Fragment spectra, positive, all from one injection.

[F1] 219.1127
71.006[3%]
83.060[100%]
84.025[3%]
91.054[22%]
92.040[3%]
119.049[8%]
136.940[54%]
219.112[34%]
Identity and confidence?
Likely formula C12H14N2O2 ([M+H]+, ion C12H15N2O2+). Retention 39 s.
Structure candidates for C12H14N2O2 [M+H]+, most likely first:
  Cc1nccn1C(CO)c1cccc(O)c1 (in silico) (0.10)
  other (0.90)
Fragment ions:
  219.112: precursor
  119.049: C8H7O+ (C4H8N2O lost)
  91.054: C7H7+ (C5H8N2O2 lost)
  83.060: C4H7N2+ (C8H8O2 lost)

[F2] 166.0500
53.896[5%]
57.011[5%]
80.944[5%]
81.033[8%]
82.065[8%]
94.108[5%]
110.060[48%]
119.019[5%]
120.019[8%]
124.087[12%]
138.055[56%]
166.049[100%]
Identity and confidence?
Composition C8H8NO3+; not identified further. Retention 55 s.
Fragment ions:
  166.049: precursor
  138.055: C7H8NO2+ (CO lost)
  110.060: C6H8NO+ (C2O2 lost)
  82.065: C5H8N+ (C3O3 lost)
  81.033: C5H5O+ (C3H3NO2 lost)

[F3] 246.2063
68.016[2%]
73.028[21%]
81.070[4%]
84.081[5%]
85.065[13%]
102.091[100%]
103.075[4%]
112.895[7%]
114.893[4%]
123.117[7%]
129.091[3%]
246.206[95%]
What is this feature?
Composition C13H28NO3+; not identified further. Retention 71 s.
Fragment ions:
  246.206: precursor
  123.117: C9H15+ (C4H13NO3 lost)
  102.091: C5H12NO+ (C8H16O2 lost)
  85.065: C5H9O+ (C8H19NO2 lost)
  84.081: C5H10N+ (C8H18O3 lost)
  81.070: C6H9+ (C7H19NO3 lost)
  73.028: C3H5O2+ (C10H23NO lost)

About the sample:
Acquired on: Thermo Fusion
Sample: run type: standard; material: metabolite standards; method: positive ion mode
Dataset: THSTI Mass Spectral Library for Metabolomics
Repository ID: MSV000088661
